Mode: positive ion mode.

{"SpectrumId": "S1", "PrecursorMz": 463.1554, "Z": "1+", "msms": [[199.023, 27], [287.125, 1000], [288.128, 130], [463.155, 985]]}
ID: Likely formula C21H28O10 ([M+Na]+, ion C21H28NaO10+). Retention time: 5.6 min. CE 15.
Chance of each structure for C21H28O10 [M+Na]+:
0.44 gamma-CEHC glucuronide, Cc1c(OC2OC(C(=O)O)C(O)C(O)C2O)cc2c(c1C)OC(C)(CCC(=O)O)CC2
0.56 not listed
Peaks:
m/z 287.125 C15H20NaO4+
m/z 463.155 C21H28NaO10+ precursor

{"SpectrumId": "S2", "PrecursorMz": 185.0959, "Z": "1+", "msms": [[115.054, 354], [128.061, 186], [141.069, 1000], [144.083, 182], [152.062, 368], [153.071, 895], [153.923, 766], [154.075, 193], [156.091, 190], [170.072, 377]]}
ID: Composition C13H13O+; not identified further. Likely class: Naphthalenes. Retention time: 6.6 min. CE 15.
Peaks:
m/z 115.054 C9H7+
m/z 141.069 C11H9+
m/z 153.071 C12H9+

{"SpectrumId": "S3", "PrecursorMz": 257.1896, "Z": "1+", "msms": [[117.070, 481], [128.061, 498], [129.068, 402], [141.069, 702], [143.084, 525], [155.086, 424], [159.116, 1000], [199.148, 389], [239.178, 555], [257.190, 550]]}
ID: Composition C18H25O+; not identified further. Retention time: 6.0 min. CE 15.
Peaks:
m/z 117.070 C9H9+
m/z 141.069 C11H9+
m/z 143.084 C11H11+
m/z 155.086 C12H11+
m/z 159.116 C12H15+
m/z 199.148 C15H19+
m/z 239.178 C18H23+
m/z 257.190 C18H25O+ precursor

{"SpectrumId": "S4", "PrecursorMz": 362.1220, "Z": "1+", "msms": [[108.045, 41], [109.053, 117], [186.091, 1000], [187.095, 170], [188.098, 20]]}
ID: Likely formula C18H19NO7 ([M+H]+, ion C18H20NO7+). Likely class: Organooxygen compounds. Retention time: 5.9 min. CE 15.
Chance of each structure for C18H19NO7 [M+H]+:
0.19 O=C(O)C1OC(Oc2ccc(Nc3ccccc3)cc2)C(O)C(O)C1O (in silico)
0.81 not listed
Peaks:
m/z 108.045 C6H6NO+
m/z 186.091 C12H12NO+

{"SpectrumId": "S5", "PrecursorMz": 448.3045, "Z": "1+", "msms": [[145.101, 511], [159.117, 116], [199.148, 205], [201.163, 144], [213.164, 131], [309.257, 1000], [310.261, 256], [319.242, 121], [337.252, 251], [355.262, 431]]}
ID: Composition C26H42NO5+; not identified further. Likely class: Steroids and steroid derivatives. Retention time: 7.3 min. CE 15.
Peaks:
m/z 145.101 C11H13+
m/z 159.117 C12H15+
m/z 199.148 C15H19+
m/z 201.163 C15H21+
m/z 213.164 C16H21+
m/z 309.257 C23H33+
m/z 319.242 C24H31+
m/z 337.252 C24H33O+
m/z 355.262 C24H35O2+

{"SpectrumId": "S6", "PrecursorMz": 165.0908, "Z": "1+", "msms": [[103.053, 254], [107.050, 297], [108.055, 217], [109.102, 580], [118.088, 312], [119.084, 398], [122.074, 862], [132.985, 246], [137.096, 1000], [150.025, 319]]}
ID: Composition C10H13O2+; not identified further. Retention time: 6.1 min. CE 15.
Chance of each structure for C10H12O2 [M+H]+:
0.13 4-ethylidene-2-hydroxy-3,6-dimethylcyclohexa-2,5-dien-1-one, CC=C1C=C(C)C(=O)C(O)=C1C
0.09 (2,3,5-trimethylphenyl) formate, Cc1cc(C)c(C)c(OC=O)c1
0.06 4-propan-2-ylcyclohepta-3,6-diene-1,2-dione, CC(C)C1=CC(=O)C(=O)C=CC1
0.72 not listed
Peaks:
m/z 107.050 C7H7O+
m/z 109.102 C8H13+
m/z 137.096 C9H13O+

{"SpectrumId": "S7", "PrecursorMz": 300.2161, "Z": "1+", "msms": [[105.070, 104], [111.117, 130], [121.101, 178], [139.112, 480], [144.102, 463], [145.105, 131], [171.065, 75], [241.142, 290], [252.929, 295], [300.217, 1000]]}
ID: Composition C16H30NO4+; not identified further. Likely class: Fatty Acyls. Retention time: 6.2 min. CE 15.
Peaks:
m/z 105.070 C8H9+
m/z 111.117 C8H15+
m/z 121.101 C9H13+
m/z 139.112 C9H15O+
m/z 144.102 C7H14NO2+
m/z 171.065 C8H11O4+
m/z 241.142 C13H21O4+
m/z 300.217 C16H30NO4+ precursor

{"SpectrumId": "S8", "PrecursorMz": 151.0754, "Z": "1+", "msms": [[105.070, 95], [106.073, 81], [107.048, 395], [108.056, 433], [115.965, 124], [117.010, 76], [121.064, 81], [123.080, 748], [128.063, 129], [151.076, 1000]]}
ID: Composition C9H11O2+; not identified further. Retention time: 5.6 min. CE 15.
Peaks:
m/z 105.070 C8H9+
m/z 107.048 C7H7O+
m/z 121.064 C8H9O+
m/z 123.080 C8H11O+
m/z 151.076 C9H11O2+ precursor

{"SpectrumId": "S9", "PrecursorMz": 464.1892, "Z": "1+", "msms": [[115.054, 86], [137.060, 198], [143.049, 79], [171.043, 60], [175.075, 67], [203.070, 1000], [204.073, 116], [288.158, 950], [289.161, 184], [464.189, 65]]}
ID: Likely formula C23H29NO9 ([M+H]+, ion C23H30NO9+). Likely class: Organooxygen compounds. Retention time: 6.2 min. CE 15.
Chance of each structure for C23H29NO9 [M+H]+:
0.21 COc1cc(C=CC=CC(=O)N2CCCCC2)ccc1OC1OC(C(=O)O)C(O)C(O)C1O (in silico)
0.03 COc1ccc(C=CC=CC(=O)N2CCCCC2)cc1OC1OC(C(=O)O)C(O)C(O)C1O (in silico)
0.76 not listed
Peaks:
m/z 115.054 C9H7+
m/z 137.060 C8H9O2+
m/z 143.049 C10H7O+
m/z 171.043 C11H7O2+
m/z 175.075 C11H11O2+
m/z 203.070 C12H11O3+
m/z 288.158 C17H22NO3+
m/z 464.189 C23H30NO9+ precursor

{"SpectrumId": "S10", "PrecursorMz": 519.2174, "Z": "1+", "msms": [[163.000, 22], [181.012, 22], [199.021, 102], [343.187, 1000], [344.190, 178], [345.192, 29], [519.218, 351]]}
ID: Likely formula C25H36O10 ([M+Na]+, ion C25H36NaO10+). Retention time: 6.0 min. CE 15.
Peaks:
m/z 199.021 C6H8NaO6+
m/z 343.187 C19H28NaO4+
m/z 519.218 C25H36NaO10+ precursor

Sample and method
Instrument: Waters SYNAPT G2-S
